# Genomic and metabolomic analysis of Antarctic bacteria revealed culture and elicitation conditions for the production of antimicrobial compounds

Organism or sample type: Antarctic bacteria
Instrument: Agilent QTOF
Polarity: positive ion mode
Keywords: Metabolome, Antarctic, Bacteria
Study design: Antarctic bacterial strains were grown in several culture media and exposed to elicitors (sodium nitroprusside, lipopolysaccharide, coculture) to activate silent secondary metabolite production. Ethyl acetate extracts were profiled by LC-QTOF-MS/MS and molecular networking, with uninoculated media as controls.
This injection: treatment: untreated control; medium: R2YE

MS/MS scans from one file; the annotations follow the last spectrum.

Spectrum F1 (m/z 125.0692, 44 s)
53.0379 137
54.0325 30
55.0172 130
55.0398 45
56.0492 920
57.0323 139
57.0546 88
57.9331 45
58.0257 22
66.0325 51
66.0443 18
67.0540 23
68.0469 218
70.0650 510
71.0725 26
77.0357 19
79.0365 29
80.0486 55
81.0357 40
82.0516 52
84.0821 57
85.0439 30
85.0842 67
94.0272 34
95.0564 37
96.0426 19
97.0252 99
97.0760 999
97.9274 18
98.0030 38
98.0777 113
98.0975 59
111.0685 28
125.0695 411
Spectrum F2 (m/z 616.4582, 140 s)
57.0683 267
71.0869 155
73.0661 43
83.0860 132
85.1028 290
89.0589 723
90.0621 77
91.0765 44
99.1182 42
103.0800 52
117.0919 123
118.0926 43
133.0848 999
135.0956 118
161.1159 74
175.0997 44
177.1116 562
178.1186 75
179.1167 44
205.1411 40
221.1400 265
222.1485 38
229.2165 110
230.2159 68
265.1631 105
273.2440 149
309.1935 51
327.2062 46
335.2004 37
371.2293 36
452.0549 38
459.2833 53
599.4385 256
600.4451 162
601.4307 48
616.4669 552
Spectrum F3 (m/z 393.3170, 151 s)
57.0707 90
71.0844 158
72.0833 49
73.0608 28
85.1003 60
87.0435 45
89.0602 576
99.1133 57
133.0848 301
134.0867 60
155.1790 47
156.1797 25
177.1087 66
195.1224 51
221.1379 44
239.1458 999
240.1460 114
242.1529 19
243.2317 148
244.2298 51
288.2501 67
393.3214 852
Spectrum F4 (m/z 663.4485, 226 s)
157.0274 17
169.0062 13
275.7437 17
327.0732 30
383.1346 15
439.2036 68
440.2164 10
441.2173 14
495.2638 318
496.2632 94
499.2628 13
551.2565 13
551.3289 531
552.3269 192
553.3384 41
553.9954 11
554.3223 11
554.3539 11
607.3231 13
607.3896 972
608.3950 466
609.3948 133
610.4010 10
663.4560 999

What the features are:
F1 (125.0692): Composition C6H9N2O+; not identified further.
Assigned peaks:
  125.0695 C6H9N2O+ (precursor)
  97.0760 C5H9N2+ loss of CO
  80.0486 C5H6N+ loss of CH3NO
  70.0650 C4H8N+ loss of C2HNO
  66.0325 C4H4N+ loss of C2H5NO
  57.0323 C3H5O+ loss of C3H4N2
  56.0492 C3H6N+ loss of C3H3NO
  55.0172 C3H3O+ loss of C3H6N2
  53.0379 C4H5+ loss of C2H4N2O
F2 (616.4582): Composition C30H66NO11+; not identified further. Class: Organooxygen compounds.
Assigned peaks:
  616.4669 C30H66NO11+ (precursor)
  599.4385 C30H63O11+ loss of NH3
  265.1631 C12H25O6+
  229.2165 C14H29O2+
  177.1116 C8H17O4+
  161.1159 C8H17O3+
  133.0848 C6H13O3+
  117.0919 C6H13O2+
  91.0765 C4H11O2+
  89.0589 C4H9O2+
  83.0860 C6H11+
  73.0661 C4H9O+
  71.0869 C5H11+
  57.0683 C4H9+
F3 (393.3170): C21H45O6+; most likely C21H44O6 as [M+H]+. No structure assigned. Class: Organooxygen compounds.
Assigned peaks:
  393.3214 C21H45O6+ (precursor)
  243.2317 C15H31O2+
  239.1458 C10H23O6+
  195.1224 C8H19O5+
  155.1790 C11H23+
  87.0435 C4H7O2+
  85.1003 C6H13+
  71.0844 C5H11+
  57.0707 C4H9+
Possible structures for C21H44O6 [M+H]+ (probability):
  0.18 2-[2-[2-[2-(2-undecoxyethoxy)ethoxy]ethoxy]ethoxy]ethanol, CCCCCCCCCCCOCCOCCOCCOCCOCCO
  0.12 CCCCCCCCCC(C)OCCOCCOCCOCCOCCO
  0.70 none of these
F4 (663.4485): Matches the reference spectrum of Tris(2,4-di-tert-butylphenyl)phosphate. Formula C42H63O4P, ion [M+H]+, structure CC(C)(C)c1ccc(OP(=O)(Oc2ccc(C(C)(C)C)cc2C(C)(C)C)Oc2ccc(C(C)(C)C)cc2C(C)(C)C)c(C(C)(C)C)c1.
Assigned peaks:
  663.4560 C42H64O4P+ (precursor)
  607.3896 C38H56O4P+ loss of C4H8
  553.3384 C34H50O4P+
  551.3289 C34H48O4P+
  495.2638 C30H40O4P+
  439.2036 C26H32O4P+
